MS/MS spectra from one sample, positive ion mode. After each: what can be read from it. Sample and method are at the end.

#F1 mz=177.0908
69.0702 / 51 "C5H9+", 81.0700 / 52 "C6H9+ loss of C5H4O2", 83.0856 / 35, 93.0699 / 74 "C7H9+ loss of C4H4O2", 95.0855 / 113 "C7H11+ loss of C4H2O2", 107.0491 / 215 "C7H7O+ loss of C4H6O", 107.0855 / 169 "C8H11+ loss of C3H2O2", 109.1012 / 58, 121.0648 / 41 "C8H9O+ loss of C3H4O", 121.1011 / 231, 123.0440 / 58 "C7H7O2+ loss of C4H6", 131.0854 / 39 "C10H11+ loss of CH2O2", 135.0440 / 53 "C8H7O2+ loss of C3H6", 135.1167 / 54, 149.0597 / 140 "C9H9O2+ loss of C2H4", 149.0961 / 95 "C10H13O+ loss of CO", 162.0675 / 35 "C10H10O2+•", 177.0910 / 1000 "C11H13O2+ (precursor)"
Assignment: The ion is C11H13O2+. Observed at 325 s.

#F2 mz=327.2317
57.0340 / 310 "C3H5O+", 57.0704 / 766 "C4H9+", 67.0546 / 256 "C5H7+", 69.0702 / 312 "C5H9+", 71.0858 / 629 "C5H11+", 81.0700 / 1000 "C6H9+", 83.0857 / 438 "C6H11+", 85.1013 / 366 "C6H13+", 95.0855 / 890 "C7H11+", 97.1012 / 357 "C7H13+", 107.0855 / 197 "C8H11+", 109.1012 / 595 "C8H13+", 121.1011 / 261, 123.0440 / 926 "C7H7O2+", 123.1167 / 305 "C9H15+", 135.1168 / 180, 149.1325 / 402 "C11H17+", 163.0753 / 248 "C10H11O2+"
Assignment: The ion is C22H31O2+. Likely class: Prenol lipids. Observed at 325 s.

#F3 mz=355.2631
67.0546 / 141 "C5H7+", 81.0700 / 301 "C6H9+", 93.0699 / 163 "C7H9+", 95.0492 / 141 "C6H7O+", 95.0855 / 625 "C7H11+", 107.0855 / 361 "C8H11+", 109.1012 / 812 "C8H13+", 121.0647 / 163 "C8H9O+", 121.1011 / 428, 123.0440 / 1000 "C7H7O2+", 123.1167 / 244 "C9H15+", 135.0803 / 231 "C9H11O+", 135.1167 / 197, 149.1325 / 306 "C11H17+", 163.0754 / 194 "C10H11O2+", 163.1481 / 508 "C12H19+", 177.1636 / 232 "C13H21+", 355.2627 / 251 "C24H35O2+ (precursor)"
Assignment: The ion is C24H35O2+. Observed at 326 s.
Possible structures for C24H34O2 [M+H]+ (probability): 0.23 CC(C)=CCC(C)=CCC(C)=CCCC1(C)CCc2cc(O)ccc2O1; 0.77 none of these

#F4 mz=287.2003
67.0538 / 93 "C5H7+", 69.0694 / 100 "C5H9+", 81.0700 / 174 "C6H9+", 95.0855 / 307 "C7H11+", 97.1012 / 81 "C7H13+", 104.1069 / 148, 109.1012 / 438 "C8H13+", 121.1011 / 75, 123.0440 / 1000 "C7H7O2+", 123.1167 / 172 "C9H15+", 137.0596 / 207 "C8H9O2+", 149.0597 / 192 "C9H9O2+", 161.0597 / 96 "C10H9O2+", 163.0753 / 220 "C10H11O2+", 163.1481 / 94 "C12H19+", 177.0910 / 128 "C11H13O2+", 177.1637 / 122 "C13H21+", 184.0734 / 80
Assignment: The ion is C19H27O2+. Observed at 326 s.

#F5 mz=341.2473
57.0340 / 211 "C3H5O+", 57.0704 / 705 "C4H9+", 69.0702 / 195 "C5H9+", 71.0858 / 533 "C5H11+", 81.0700 / 366 "C6H9+", 83.0856 / 193 "C6H11+", 85.1013 / 321 "C6H13+", 95.0855 / 964 "C7H11+", 107.0855 / 282 "C8H11+", 109.1012 / 499 "C8H13+", 121.1011 / 220, 123.0440 / 1000 "C7H7O2+", 123.1167 / 236 "C9H15+", 135.1167 / 192, 149.1325 / 251 "C11H17+", 163.0754 / 224 "C10H11O2+", 163.1481 / 406 "C12H19+", 341.2470 / 240 "C23H33O2+ (precursor)"
Assignment: The ion is C23H33O2+. Observed at 326 s.

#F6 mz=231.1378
55.0547 / 193 "C4H7+", 69.0702 / 161 "C5H9+", 81.0700 / 73 "C6H9+", 95.0855 / 198 "C7H11+", 97.1012 / 1000 "C7H13+", 107.0855 / 78 "C8H11+", 109.1012 / 261 "C8H13+", 121.0648 / 96 "C8H9O+", 121.1012 / 97, 123.0440 / 755 "C7H7O2+", 135.0440 / 71 "C8H7O2+ loss of C7H12", 137.0597 / 72 "C8H9O2+ loss of C7H10", 147.0440 / 213 "C9H7O2+ loss of C6H12", 149.0597 / 650 "C9H9O2+ loss of C6H10", 161.0597 / 437 "C10H9O2+ loss of C5H10", 175.0753 / 532 "C11H11O2+ loss of C4H8", 175.1480 / 82 "C13H19+ loss of C2O2", 231.1375 / 459 "C15H19O2+ (precursor)"
Assignment: The ion is C15H19O2+. Observed at 327 s.

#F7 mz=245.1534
81.0700 / 240 "C6H9+", 95.0855 / 299 "C7H11+", 97.1012 / 183 "C7H13+", 107.0855 / 142 "C8H11+", 109.1011 / 598 "C8H13+", 121.1011 / 181, 123.0440 / 1000 "C7H7O2+", 123.1167 / 352 "C9H15+", 135.1167 / 195, 149.0597 / 300 "C9H9O2+ loss of C7H12", 149.1324 / 157 "C11H17+ loss of C5H4O2", 161.0597 / 184 "C10H9O2+ loss of C6H12", 163.0753 / 429 "C10H11O2+ loss of C6H10", 175.0752 / 260 "C11H11O2+ loss of C5H10", 175.1480 / 284 "C13H19+ loss of C3H2O2", 189.0909 / 226 "C12H13O2+ loss of C4H8", 189.1636 / 228 "C14H21+ loss of C2O2", 245.1521 / 256 "C16H21O2+ (precursor)"
Assignment: The ion is C16H21O2+. Observed at 329 s.

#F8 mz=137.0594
56.9652 / 236, 57.0703 / 64, 65.0389 / 27, 67.0546 / 61 "C5H7+ loss of C3H2O2", 69.0702 / 26, 79.0544 / 154 "C6H7+ loss of C2H2O2", 81.0700 / 1000 "C6H9+ loss of C2O2", 91.0542 / 253 "C7H7+ loss of CH2O2", 94.0413 / 42, 95.0855 / 491, 107.0491 / 48 "C7H7O+ loss of CH2O", 109.0648 / 724 "C7H9O+ loss of CO", 109.1010 / 39, 119.0491 / 89 "C8H7O+ loss of H2O", 137.0596 / 707 "C8H9O2+ (precursor)"
Assignment: The ion is C8H9O2+. Observed at 329 s.

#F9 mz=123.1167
55.0183 / 69, 57.0703 / 30, 65.0389 / 100 "C5H5+ loss of C4H10", 67.0546 / 1000 "C5H7+ loss of C4H8", 79.0544 / 37, 81.0700 / 522 "C6H9+ loss of C3H6", 95.0491 / 571, 95.0855 / 66 "C7H11+ loss of C2H4", 123.1167 / 248 "C9H15+ (precursor)"
Assignment: The ion is C9H15+. Observed at 330 s.

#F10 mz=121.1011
55.0547 / 49 "C4H7+ loss of C5H6", 79.0544 / 282 "C6H7+ loss of C3H6", 81.0700 / 21, 91.0542 / 248 "C7H7+ loss of C2H6", 93.0699 / 1000 "C7H9+ loss of C2H4", 95.0491 / 103, 103.0542 / 115, 105.0449 / 27, 105.0699 / 430 "C8H9+ loss of CH4", 106.0779 / 32, 119.0855 / 75, 121.1011 / 813
Assignment: The ion is C9H13+. Observed at 331 s.

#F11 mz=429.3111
79.0543 / 91 "C6H7+", 93.0698 / 114 "C7H9+", 107.0855 / 300 "C8H11+", 131.0855 / 135 "C10H11+", 138.1277 / 466 "C9H16N+", 145.0648 / 351 "C10H9O+", 149.1326 / 115 "C11H17+", 159.0806 / 129 "C11H11O+", 159.1169 / 442 "C12H15+", 166.1591 / 98 "C11H20N+", 173.1323 / 144 "C13H17+", 181.1332 / 97 "C10H17N2O+", 194.1540 / 134 "C12H20NO+", 201.1273 / 629 "C14H17O+", 210.1493 / 90 "C12H20NO2+", 212.1642 / 104 "C12H22NO2+", 355.2740 / 264 "C23H35N2O+ loss of C3H6O2", 429.3112 / 1000 "C26H41N2O3+ (precursor)"
Assignment: The ion is C26H41N2O3+. Observed at 331 s.

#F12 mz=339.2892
55.0547 / 239 "C4H7+", 57.0340 / 121 "C3H5O+", 57.0703 / 137 "C4H9+", 67.0546 / 233 "C5H7+", 69.0702 / 478 "C5H9+", 81.0700 / 390 "C6H9+", 83.0856 / 359 "C6H11+", 93.0699 / 125 "C7H9+", 95.0855 / 492 "C7H11+", 97.1012 / 245 "C7H13+", 107.0855 / 145 "C8H11+", 109.1012 / 300 "C8H13+", 121.1011 / 168, 123.0440 / 447 "C7H7O2+", 123.1167 / 183 "C9H15+", 135.1167 / 120, 149.1325 / 107 "C11H17+", 339.2897 / 1000 "C21H39O3+ (precursor)"
Assignment: The ion is C21H39O3+. Observed at 331 s.

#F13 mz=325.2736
55.0547 / 198 "C4H7+", 57.0340 / 211 "C3H5O+", 57.0703 / 165 "C4H9+", 67.0546 / 191 "C5H7+", 69.0702 / 528 "C5H9+", 71.0858 / 105 "C5H11+", 81.0700 / 401 "C6H9+", 83.0856 / 376 "C6H11+", 93.0699 / 133 "C7H9+", 95.0855 / 448 "C7H11+", 97.1012 / 266 "C7H13+", 107.0854 / 119 "C8H11+", 109.1011 / 213 "C8H13+", 121.1011 / 210, 123.0440 / 131 "C7H7O2+", 135.1167 / 167, 149.1325 / 109 "C11H17+", 325.2735 / 1000 "C20H37O3+ (precursor)"
Assignment: Ion C20H37O3+, likely [M+H-H2O]+ of C20H38O4; structure open. Observed at 337 s.

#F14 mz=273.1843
67.0546 / 124 "C5H7+", 69.0702 / 189 "C5H9+", 81.0700 / 332 "C6H9+", 95.0855 / 664 "C7H11+", 107.0855 / 180 "C8H11+", 109.1012 / 462 "C8H13+", 121.1011 / 162, 123.0440 / 1000 "C7H7O2+", 123.1167 / 233 "C9H15+", 137.0597 / 173 "C8H9O2+", 137.1324 / 265 "C10H17+", 149.0597 / 269 "C9H9O2+", 149.1324 / 213 "C11H17+", 161.0597 / 120 "C10H9O2+", 163.0753 / 271 "C10H11O2+", 163.1481 / 296 "C12H19+", 175.0753 / 129 "C11H11O2+ loss of C7H14", 273.1835 / 224 "C18H25O2+ (precursor)"
Assignment: The ion is C18H25O2+. Observed at 339 s.
Possible structures for C18H24O2 [M+H]+ (probability): 0.14 3-Hydroxybakuchiol, C=CC(C)(C=Cc1ccc(O)c(O)c1)CCC=C(C)C; 0.86 none of these

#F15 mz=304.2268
70.0655 / 9 "C4H8N+", 84.0806 / 6, 93.0697 / 8 "C7H9+", 107.0857 / 6, 109.1012 / 7, 119.0853 / 7, 121.1013 / 6, 123.0438 / 18 "C7H7O2+", 124.0477 / 9, 136.1120 / 18 "C9H14N+", 137.1203 / 8, 140.1069 / 175 "C8H14NO+", 154.1227 / 15 "C9H16NO+", 160.1125 / 13 "C11H14N+", 174.1275 / 11 "C12H16N+", 176.1438 / 6, 286.2165 / 10 "C19H28NO+ loss of H2O", 304.2273 / 1000 "C19H30NO2+ (precursor)"
Assignment: The ion is C19H30NO2+. Observed at 339 s.

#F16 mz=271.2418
81.0700 / 83 "C6H9+", 95.0855 / 116 "C7H11+", 107.0855 / 102 "C8H11+", 109.1011 / 132 "C8H13+", 119.0855 / 55 "C9H11+", 121.1012 / 102, 123.0439 / 122, 123.1167 / 61 "C9H15+", 135.1167 / 83, 147.1168 / 75 "C11H15+", 149.1324 / 121 "C11H17+", 159.1168 / 52 "C12H15+", 161.1324 / 117 "C12H17+", 163.1481 / 92 "C12H19+", 175.1481 / 90 "C13H19+ loss of C7H12", 201.1635 / 248 "C15H21+ loss of C5H10", 215.1794 / 203 "C16H23+ loss of C4H8", 271.2419 / 1000 "C20H31+ (precursor)"
Assignment: The ion is C20H31+. Observed at 340 s.

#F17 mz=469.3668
81.0701 / 205 "C6H9+", 95.0855 / 356 "C7H11+", 107.0854 / 151 "C8H11+", 109.1011 / 355 "C8H13+", 121.1012 / 164, 123.0440 / 575 "C7H7O2+", 123.1168 / 235 "C9H15+", 135.1168 / 211, 137.1325 / 172 "C10H17+", 149.0598 / 144 "C9H9O2+", 149.1325 / 455 "C11H17+", 163.0753 / 457 "C10H11O2+", 163.1481 / 972 "C12H19+", 177.0910 / 181 "C11H13O2+", 177.1636 / 110 "C13H21+", 191.1793 / 1000 "C14H23+", 192.1826 / 117, 451.3568 / 465 "C31H47O2+ loss of H2O"
Assignment: Ion C31H49O3+, likely [M+H]+ of C31H48O3; structure open. Observed at 342 s.
Possible structures for C31H48O3 [M+H]+ (probability): 0.21 CC(=CCc1cc(O)ccc1O)CCCC(C)C(O)CC1C(C)=CCC2C(C)(C)CCCC12C; 0.06 CC(C)=CCCC(C)=CCCC(C)=CCCC(C)=CCCC(C)(O)CCc1cccc(O)c1O; 0.04 CC(C)=CCCC(C)=CCCC(C)=CCCC(C)=CCCC(C)(O)CCc1ccc(O)c(O)c1; 0.69 none of these

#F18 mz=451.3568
69.0702 / 60 "C5H9+", 81.0700 / 104 "C6H9+", 93.0699 / 79 "C7H9+", 95.0855 / 136 "C7H11+", 107.0855 / 154 "C8H11+", 109.1012 / 119 "C8H13+", 121.1012 / 113, 123.0440 / 363 "C7H7O2+", 123.1168 / 62 "C9H15+", 135.1167 / 90, 149.0597 / 40 "C9H9O2+", 149.1325 / 328 "C11H17+", 163.0754 / 102 "C10H11O2+", 163.1482 / 1000 "C12H19+", 177.0909 / 47 "C11H13O2+", 177.1639 / 55 "C13H21+", 191.1794 / 91 "C14H23+", 451.3570 / 144 "C31H47O2+ (precursor)"
Assignment: The ion is C31H47O2+. Observed at 342 s.

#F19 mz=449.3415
69.0702 / 102 "C5H9+", 81.0701 / 143 "C6H9+", 95.0856 / 220 "C7H11+", 107.0856 / 170 "C8H11+", 109.1012 / 233 "C8H13+", 121.1012 / 182, 123.0440 / 422 "C7H7O2+", 123.1168 / 120 "C9H15+", 135.1169 / 132, 149.0598 / 94 "C9H9O2+", 149.1326 / 334 "C11H17+", 163.0754 / 162 "C10H11O2+", 163.1482 / 1000 "C12H19+", 177.1638 / 127 "C13H21+", 189.0908 / 110 "C12H13O2+", 191.1794 / 132 "C14H23+", 203.1795 / 103 "C15H23+", 449.3412 / 378 "C31H45O2+ (precursor)"
Assignment: Ion formula probably C31H45O2+. Observed at 342 s.

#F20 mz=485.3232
57.0340 / 48 "C3H5O+", 57.0704 / 179 "C4H9+", 71.0858 / 179 "C5H11+", 75.0443 / 311 "C3H7O2+", 85.1013 / 142 "C6H13+", 98.9841 / 1000 "H4O4P+", 155.0103 / 62 "C3H8O5P+", 173.0209 / 419 "C3H10O6P+", 313.3097 / 37
Assignment: Lipid LPG O-17:0 (C23H49O8P, [M+H]+); chains and positions are not fixed. Observed at 346 s.

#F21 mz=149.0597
55.0547 / 63, 67.0546 / 49 "C5H7+ loss of C4H2O2", 68.9974 / 29, 69.0702 / 157, 79.0544 / 150 "C6H7+ loss of C3H2O2", 81.0700 / 388, 83.0855 / 22, 91.0542 / 99 "C7H7+ loss of C2H2O2", 93.0699 / 1000 "C7H9+ loss of C2O2", 95.0491 / 46 "C6H7O+ loss of C3H2O", 95.0855 / 59, 103.0541 / 86 "C8H7+ loss of CH2O2", 105.0335 / 327 "C7H5O+ loss of C2H4O", 105.0699 / 26, 107.0855 / 611, 121.0647 / 645 "C8H9O+ loss of CO", 121.1011 / 361, 149.0597 / 992 "C9H9O2+ (precursor)"
Assignment: The ion is C9H9O2+. Observed at 348 s.

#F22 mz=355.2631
57.0704 / 820 "C4H9+", 67.0546 / 281 "C5H7+", 69.0702 / 325 "C5H9+", 71.0858 / 614 "C5H11+", 81.0700 / 594 "C6H9+", 83.0856 / 332 "C6H11+", 85.1013 / 376 "C6H13+", 95.0855 / 1000 "C7H11+", 97.1012 / 293 "C7H13+", 107.0855 / 322 "C8H11+", 109.1012 / 926 "C8H13+", 121.0647 / 243 "C8H9O+", 121.1011 / 377, 123.0440 / 805 "C7H7O2+", 123.1168 / 343 "C9H15+", 135.0803 / 267 "C9H11O+", 149.1324 / 281 "C11H17+", 163.1481 / 404 "C12H19+"
Assignment: The ion is C24H35O2+. Observed at 348 s.

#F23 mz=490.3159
81.0336 / 31, 81.0701 / 31, 93.0699 / 42 "C7H9+", 95.0855 / 22, 110.0964 / 1000 "C7H12N+", 416.3151 / 53 "C26H42NO3+ loss of C2H2O3", 472.3056 / 184 "C28H42NO5+ loss of H2O", 490.3160 / 523 "C28H44NO6+ (precursor)"
Assignment: The ion is C28H44NO6+. Observed at 349 s.

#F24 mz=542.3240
60.0812 / 56 "C3H10N+", 86.0965 / 216 "C5H12N+", 104.1069 / 893 "C5H14NO+", 124.9999 / 74 "C2H6O4P+", 184.0733 / 1000 "C5H15NO4P+", 191.1795 / 24, 214.0855 / 27, 524.3165 / 33, 542.3247 / 51 "C28H49NO7P+ (precursor)"
Assignment: lysophosphatidylcholine; LPC 20:5; C28H48NO7P; [M+H]+. Observed at 349 s.

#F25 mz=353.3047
55.0547 / 253 "C4H7+", 57.0340 / 207 "C3H5O+", 57.0704 / 230 "C4H9+", 67.0546 / 227 "C5H7+", 69.0702 / 626 "C5H9+", 71.0859 / 159 "C5H11+", 81.0700 / 402 "C6H9+", 83.0856 / 458 "C6H11+", 93.0699 / 171 "C7H9+", 95.0855 / 551 "C7H11+", 97.1012 / 323 "C7H13+", 107.0854 / 184 "C8H11+", 109.1011 / 337 "C8H13+", 121.1012 / 246, 123.0441 / 224 "C7H7O2+", 135.1167 / 180, 161.0960 / 213 "C11H13O+", 353.3071 / 1000 "C22H41O3+ (precursor)"
Assignment: The ion is C22H41O3+. Observed at 349 s.

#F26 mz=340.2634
81.0700 / 27 "C6H9+", 93.0698 / 22 "C7H9+", 95.0853 / 28 "C7H11+", 107.0856 / 15 "C8H11+", 123.0439 / 28, 135.1042 / 27 "C9H13N+•", 136.1119 / 23 "C9H14N+", 161.1198 / 23 "C11H15N+•", 162.1273 / 49 "C11H16N+", 163.1356 / 198 "C11H17N+•", 164.1433 / 26 "C11H18N+", 174.1275 / 32 "C12H16N+", 176.1429 / 45 "C12H18N+", 177.1508 / 21 "C12H19N+•", 214.1584 / 15 "C15H20N+", 246.1852 / 139 "C16H24NO+ loss of C7H10", 322.2520 / 64 "C23H32N+ loss of H2O", 340.2637 / 1000 "C23H34NO+ (precursor)"
Assignment: Ion C23H34NO+, likely [M+H]+ of C23H33NO; structure open. Observed at 350 s.

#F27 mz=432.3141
55.0547 / 97 "C4H7+", 57.0704 / 260 "C4H9+", 69.0702 / 541 "C5H9+", 71.0858 / 178 "C5H11+", 81.0701 / 133 "C6H9+", 83.0856 / 346 "C6H11+", 85.1013 / 116 "C6H13+", 95.0856 / 177 "C7H11+", 97.1012 / 260 "C7H13+", 107.0855 / 56 "C8H11+", 109.1012 / 96 "C8H13+", 111.1168 / 279 "C8H15+", 123.1168 / 80 "C9H15+", 125.1324 / 120 "C9H17+", 140.0375 / 1000 "C3H10NO3S+", 149.1325 / 159 "C11H17+", 163.1482 / 57 "C12H19+", 293.2836 / 87 "C20H37O+"
Assignment: Best formula C23H45NO4S as [M+H]+; not identified further. Observed at 354 s.

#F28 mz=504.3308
81.0700 / 94 "C6H9+", 93.0696 / 80 "C7H9+", 95.0855 / 109 "C7H11+", 107.0855 / 106 "C8H11+", 109.0647 / 59 "C7H9O+", 109.1011 / 143 "C8H13+", 110.0964 / 484 "C7H12N+", 121.1012 / 100, 135.1166 / 84, 149.1326 / 84 "C11H17+", 163.1479 / 88 "C12H19+", 165.0786 / 76, 178.0861 / 1000 "C10H12NO2+", 216.1014 / 114 "C13H14NO2+", 218.1175 / 155 "C13H16NO2+", 244.1333 / 241 "C15H18NO2+", 486.3218 / 86 "C29H44NO5+ loss of H2O", 504.3289 / 170 "C29H46NO6+ (precursor)"
Assignment: Ion formula probably C29H46NO6+. Observed at 354 s.

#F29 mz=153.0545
65.0389 / 21, 67.0546 / 27 "C5H7+ loss of C3H2O3", 68.9974 / 35 "C3HO2+ loss of C5H8O", 69.0338 / 18, 79.0544 / 95 "C6H7+ loss of C2H2O3", 82.0414 / 13, 85.0285 / 65 "C4H5O2+ loss of C4H4O", 93.0334 / 30 "C6H5O+ loss of C2H4O2", 95.0491 / 44 "C6H7O+ loss of C2H2O2", 97.0648 / 107 "C6H9O+ loss of C2O2", 107.0491 / 135 "C7H7O+ loss of CH2O2", 110.0362 / 100 "C6H6O2+•", 111.0440 / 15, 121.0279 / 13, 125.0597 / 643 "C7H9O2+ loss of CO", 138.0311 / 46, 153.0546 / 1000 "C8H9O3+ (precursor)"
Assignment: The ion is C8H9O3+. Observed at 355 s.

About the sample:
Source given for the study: environmental samples
Instrument: Q Exactive
Preparation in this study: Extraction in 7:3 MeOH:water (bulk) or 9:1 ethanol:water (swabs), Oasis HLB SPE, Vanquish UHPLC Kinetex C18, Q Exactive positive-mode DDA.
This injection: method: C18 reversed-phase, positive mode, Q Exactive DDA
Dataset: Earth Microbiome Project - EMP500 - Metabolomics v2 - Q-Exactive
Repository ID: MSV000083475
